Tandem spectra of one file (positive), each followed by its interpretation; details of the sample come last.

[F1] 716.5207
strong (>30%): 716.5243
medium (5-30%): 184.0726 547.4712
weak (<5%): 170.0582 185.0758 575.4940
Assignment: Level 4: C39H75NO8P+. RT 5.7 min.
Assigned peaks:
  184.0726: C5H15NO4P+
  547.4712: C35H63O4+
  716.5243: precursor

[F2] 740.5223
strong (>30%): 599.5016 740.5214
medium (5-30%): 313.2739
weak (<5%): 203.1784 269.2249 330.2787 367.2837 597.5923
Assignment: PE 36:4, C41H74NO8P, [M+H]+; phosphatidylethanolamine by its class-specific fragments. RT 6.4 min.
Assigned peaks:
  313.2739: C19H37O3+
  599.5016: C39H67O4+
  740.5214: precursor

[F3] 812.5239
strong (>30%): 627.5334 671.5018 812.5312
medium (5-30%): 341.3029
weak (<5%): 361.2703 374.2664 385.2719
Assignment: Lipid: PE 42:10 (C47H74NO8P, [M+H]+). RT 5.9 min.
Assigned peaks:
  341.3029: C21H41O3+
  627.5334: C41H71O4+
  671.5018: C45H67O4+

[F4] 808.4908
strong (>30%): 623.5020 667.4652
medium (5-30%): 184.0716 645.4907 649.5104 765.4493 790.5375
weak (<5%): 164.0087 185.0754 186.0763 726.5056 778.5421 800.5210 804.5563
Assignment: No annotation. RT 5.5 min.

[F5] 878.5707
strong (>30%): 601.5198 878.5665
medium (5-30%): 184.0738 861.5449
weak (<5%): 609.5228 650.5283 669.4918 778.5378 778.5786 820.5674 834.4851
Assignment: [M+NH4]+ of PI 36:3, C45H81O13P (rule-based lipid annotation). RT 5.4 min.
Assigned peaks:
  601.5198: C39H69O4+
  861.5449: C45H82O13P+ loss of NH3
  878.5665: precursor

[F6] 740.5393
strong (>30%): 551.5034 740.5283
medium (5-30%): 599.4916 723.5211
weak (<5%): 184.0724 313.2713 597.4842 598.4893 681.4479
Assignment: [M+NH4]+ of PG 32:0, C38H75O10P (rule-based lipid annotation). RT 5.8 min.
Assigned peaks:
  551.5034: C35H67O4+
  599.4916: C35H67O7+
  723.5211: C38H76O10P+ loss of NH3

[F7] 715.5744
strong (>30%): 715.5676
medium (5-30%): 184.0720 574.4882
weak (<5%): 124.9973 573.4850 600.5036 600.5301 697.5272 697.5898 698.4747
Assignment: Lipid: SM 35:2;O2 (C40H79N2O6P, [M+H]+). Sum composition; the individual chains are not resolved. RT 5.8 min.
Assigned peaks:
  184.0720: C5H15NO4P+
  715.5676: precursor

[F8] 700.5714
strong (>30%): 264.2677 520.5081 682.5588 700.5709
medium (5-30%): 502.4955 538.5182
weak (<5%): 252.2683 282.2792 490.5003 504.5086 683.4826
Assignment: Level 3: HexCer 18:1;O2/16:0 | C40H77NO8 | [M+H]+. Double-bond positions are not determined. RT 6.2 min.
Assigned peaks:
  264.2677: C18H34N+
  282.2792: C18H36NO+
  502.4955: C34H64NO+
  520.5081: C34H66NO2+
  538.5182: C34H68NO3+
  682.5588: C40H76NO7+ loss of H2O
  700.5709: precursor

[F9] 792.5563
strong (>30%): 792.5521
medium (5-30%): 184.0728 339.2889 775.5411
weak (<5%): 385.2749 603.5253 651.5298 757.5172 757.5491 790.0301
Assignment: Formula only (level 4): ion C45H79NO8P+; adduct uncertain. RT 5.6 min.
Assigned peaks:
  184.0728: C5H15NO4P+
  339.2889: C21H39O3+
  385.2749: C25H37O3+
  792.5521: precursor

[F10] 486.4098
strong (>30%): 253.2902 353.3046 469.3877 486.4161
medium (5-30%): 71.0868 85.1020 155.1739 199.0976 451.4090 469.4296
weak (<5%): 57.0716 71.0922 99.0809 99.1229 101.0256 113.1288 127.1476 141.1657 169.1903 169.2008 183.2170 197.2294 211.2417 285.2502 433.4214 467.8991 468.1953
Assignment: Unassigned. RT 5.7 min.

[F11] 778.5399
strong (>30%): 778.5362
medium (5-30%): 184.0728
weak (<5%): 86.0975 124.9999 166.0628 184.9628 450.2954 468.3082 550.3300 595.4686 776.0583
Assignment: Level 3: PC 36:6 | C44H76NO8P | [M+H]+. Sum composition; the individual chains are not resolved. RT 5.5 min.
Assigned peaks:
  124.9999: C2H6O4P+
  184.0728: C5H15NO4P+
  778.5362: precursor

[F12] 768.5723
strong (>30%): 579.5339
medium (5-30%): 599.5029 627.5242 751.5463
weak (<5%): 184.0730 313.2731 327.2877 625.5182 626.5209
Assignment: Fragments are those of a phosphatidylglycerol (or its isomer BMP). Mass fits PG 34:0, C40H79O10P, as [M+NH4]+. RT 6.4 min.
Assigned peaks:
  579.5339: C37H71O4+
  599.5029: C39H67O4+
  751.5463: C40H80O10P+ loss of NH3

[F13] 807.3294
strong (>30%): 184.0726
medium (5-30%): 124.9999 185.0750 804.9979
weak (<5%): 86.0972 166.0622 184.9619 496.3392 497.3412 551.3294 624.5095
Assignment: No annotation. RT 6.1 min.

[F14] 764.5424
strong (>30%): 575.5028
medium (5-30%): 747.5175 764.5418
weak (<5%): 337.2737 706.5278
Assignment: Ion C40H79NO10P+, likely [M+NH4]+ of C40H75O10P; structure open. RT 5.4 min.
Assigned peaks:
  575.5028: C37H67O4+
  747.5175: C40H76O10P+ loss of NH3
  764.5418: precursor

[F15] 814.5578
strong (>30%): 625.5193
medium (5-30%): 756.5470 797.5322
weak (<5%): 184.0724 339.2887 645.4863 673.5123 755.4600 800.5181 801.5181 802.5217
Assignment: Lipid: PG 38:5 (C44H77O10P, [M+NH4]+). Sum composition; the individual chains are not resolved. RT 5.5 min.
Assigned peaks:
  756.5470: C42H79NO8P+ loss of C2H2O2
  797.5322: C44H78O10P+ loss of NH3

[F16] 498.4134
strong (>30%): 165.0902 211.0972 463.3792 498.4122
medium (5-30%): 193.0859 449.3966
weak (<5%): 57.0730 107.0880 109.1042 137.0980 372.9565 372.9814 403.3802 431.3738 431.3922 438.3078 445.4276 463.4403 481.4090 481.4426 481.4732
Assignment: Ion C29H56NO5+, likely [M+NH4]+ of C29H52O5; structure open. RT 5.5 min.
Assigned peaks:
  165.0902: C10H13O2+
  193.0859: C11H13O3+
  211.0972: C11H15O4+
  463.3792: C29H51O4+ loss of H2O + NH3
  498.4122: precursor

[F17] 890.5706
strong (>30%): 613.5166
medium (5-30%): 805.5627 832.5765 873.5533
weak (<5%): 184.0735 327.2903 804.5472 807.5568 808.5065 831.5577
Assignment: Level 3: PI 37:4 | C46H81O13P | [M+NH4]+. RT 5.6 min.
Assigned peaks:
  327.2903: C20H39O3+
  613.5166: C40H69O4+
  873.5533: C46H82O13P+ loss of NH3

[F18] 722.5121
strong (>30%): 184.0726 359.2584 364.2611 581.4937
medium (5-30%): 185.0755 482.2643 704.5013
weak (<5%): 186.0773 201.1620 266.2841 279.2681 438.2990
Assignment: Composition C41H73NO7P+; not identified further. RT 6.3 min.
Assigned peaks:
  184.0726: C5H15NO4P+
  266.2841: C18H36N+
  359.2584: C23H35O3+
  482.2643: C25H41NO6P+
  581.4937: C39H65O3+
  704.5013: C41H71NO6P+ loss of H2O

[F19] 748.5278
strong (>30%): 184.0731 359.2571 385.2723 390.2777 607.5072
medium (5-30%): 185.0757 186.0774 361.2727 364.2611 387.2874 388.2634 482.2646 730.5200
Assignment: Composition C43H75NO7P+; not identified further. RT 6.4 min.
Assigned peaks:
  184.0731: C5H15NO4P+
  359.2571: C23H35O3+
  361.2727: C23H37O3+
  387.2874: C25H39O3+
  482.2646: C25H41NO6P+
  607.5072: C41H67O3+
  730.5200: C43H73NO6P+ loss of H2O

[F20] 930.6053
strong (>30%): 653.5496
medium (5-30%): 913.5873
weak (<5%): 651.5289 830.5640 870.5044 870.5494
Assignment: phosphatidylinositol; PI 40:5; C49H85O13P; [M+NH4]+. Only the total of carbons and double bonds is known. RT 6.0 min.

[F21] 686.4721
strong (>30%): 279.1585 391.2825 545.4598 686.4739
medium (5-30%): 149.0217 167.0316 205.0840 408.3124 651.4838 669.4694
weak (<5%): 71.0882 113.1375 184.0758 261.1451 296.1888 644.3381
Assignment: Level 3: PE 32:3 | C37H68NO8P | [M+H]+. Sum composition; the individual chains are not resolved. RT 5.3 min.
Assigned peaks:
  205.0840: C12H13O3+
  279.1585: C16H23O4+
  391.2825: C24H39O4+
  408.3124: C24H42NO4+
  545.4598: C35H61O4+
  686.4739: precursor

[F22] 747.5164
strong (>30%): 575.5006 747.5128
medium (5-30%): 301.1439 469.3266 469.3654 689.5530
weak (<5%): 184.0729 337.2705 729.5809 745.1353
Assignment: Ion C40H76O10P+, likely [M+H]+ of C40H75O10P; structure open. RT 5.5 min.
Assigned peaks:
  301.1439: C18H21O4+
  469.3266: C23H50O7P+
  469.3654: C24H54O6P+
  575.5006: C37H67O4+
  747.5128: precursor

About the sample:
Organism or sample type: Mus musculus
Run details: material: tibialis anterior skeletal muscle; health: muscular dystrophy model; method: positive mode; genotype: mdx/mTR mutant
Study: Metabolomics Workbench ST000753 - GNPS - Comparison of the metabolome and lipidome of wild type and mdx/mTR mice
